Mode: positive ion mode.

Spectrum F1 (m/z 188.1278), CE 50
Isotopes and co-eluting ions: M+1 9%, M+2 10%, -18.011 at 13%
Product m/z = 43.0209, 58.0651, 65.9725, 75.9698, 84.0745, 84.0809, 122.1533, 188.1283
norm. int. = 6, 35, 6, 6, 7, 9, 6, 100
assignment = -, C3H8N+, -, -, -, C5H10N+, -, C9H18NO3+ (precursor)
Assignment: Ion formula C9H18NO3+; adduct and structure open. Confidence 0.94. Eluted at 7.1 min.

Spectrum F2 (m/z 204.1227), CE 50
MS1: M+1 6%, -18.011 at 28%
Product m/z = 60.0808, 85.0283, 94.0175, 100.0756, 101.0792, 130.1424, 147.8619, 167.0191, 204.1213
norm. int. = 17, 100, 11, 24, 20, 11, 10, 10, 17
assignment = C3H10N+, C4H5O2+, -, C5H10NO+, -, -, -, -, C9H18NO4+ (precursor)
Assignment: Ion formula C9H18NO4+; adduct and structure open. Confidence 1.00. Eluted at 7.1 min.

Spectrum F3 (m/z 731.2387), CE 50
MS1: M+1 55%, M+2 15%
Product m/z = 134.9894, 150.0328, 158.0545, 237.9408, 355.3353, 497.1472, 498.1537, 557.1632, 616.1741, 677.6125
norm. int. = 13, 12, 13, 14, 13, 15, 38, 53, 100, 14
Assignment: No confident match or formula. Eluted at 7.1 min.

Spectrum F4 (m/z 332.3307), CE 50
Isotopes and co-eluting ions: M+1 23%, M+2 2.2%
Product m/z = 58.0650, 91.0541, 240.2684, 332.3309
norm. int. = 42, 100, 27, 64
assignment = C3H8N+, C7H7+, C16H34N+ (C7H8 lost), C23H42N+ (precursor)
Assignment: Ion formula C23H42N+; adduct and structure open. Confidence 1.00. Eluted at 7.1 min.

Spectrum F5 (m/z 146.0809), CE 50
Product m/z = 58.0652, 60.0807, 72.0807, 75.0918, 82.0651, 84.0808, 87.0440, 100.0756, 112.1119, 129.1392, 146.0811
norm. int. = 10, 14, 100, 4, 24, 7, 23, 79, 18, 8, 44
assignment = C3H8N+ (C3H4O3 lost), C3H10N+ (C3H2O3 lost), C4H10N+ (C2H2O3 lost), -, C5H8N+ (CH2O2 + H2O lost), C5H10N+ (CH2O3 lost), C4H7O2+ (C2H5NO lost), C5H10NO+ (CH2O2 lost), -, -, C6H12NO3+ (precursor)
Assignment: C6H12NO3+; most likely C6H11NO3 as [M+H]+. No structure assigned. Likely class: Carboxylic acids and derivatives. Confidence 0.98. Eluted at 7.1 min.
Candidates for C6H11NO3 [M+H]+, with the chance of each: 0.17 3-amino-4-methyl-2-oxopentanoic acid, CC(C)C(N)C(=O)C(=O)O; 0.08 CN1CC(O)CC1C(=O)O; 0.06 O=C(O)C1CCC(O)CN1; 0.04 N-Isobutyrylglycine, CC(C)C(=O)NCC(=O)O; 0.65 other

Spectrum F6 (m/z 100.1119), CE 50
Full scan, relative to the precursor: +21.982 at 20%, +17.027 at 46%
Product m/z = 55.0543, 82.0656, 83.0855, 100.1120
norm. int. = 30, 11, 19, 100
assignment = C4H7+ (C2H7N lost), -, C6H11+ (NH3 lost), C6H14N+ (precursor)
Assignment: Ion formula C6H14N+; adduct and structure open. Confidence 1.00. Eluted at 7.1 min.

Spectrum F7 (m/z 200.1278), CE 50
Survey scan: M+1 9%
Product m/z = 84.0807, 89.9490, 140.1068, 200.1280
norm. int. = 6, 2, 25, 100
assignment = C5H10N+, -, C8H14NO+ (C2H4O2 lost), C10H18NO3+ (precursor)
Assignment: Ion formula C10H18NO3+; adduct and structure open. Confidence 0.99. Eluted at 7.1 min.

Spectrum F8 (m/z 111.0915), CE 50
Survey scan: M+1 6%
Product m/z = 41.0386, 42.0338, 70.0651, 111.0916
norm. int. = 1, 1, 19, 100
assignment = C3H5+ (C3H6N2 lost), C2H4N+ (C4H7N lost), C4H8N+ (C2H3N lost), C6H11N2+ (precursor)
Assignment: Ion formula C6H11N2+; adduct and structure open. Confidence 0.99. Eluted at 7.1 min.

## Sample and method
Organism: Homo sapiens (uninfected)
Instrument: Thermo Orbitrap Exploris 240
Health: uninfected
Time: 12 h
Material: red blood cells
Dose: 41 µM
Sample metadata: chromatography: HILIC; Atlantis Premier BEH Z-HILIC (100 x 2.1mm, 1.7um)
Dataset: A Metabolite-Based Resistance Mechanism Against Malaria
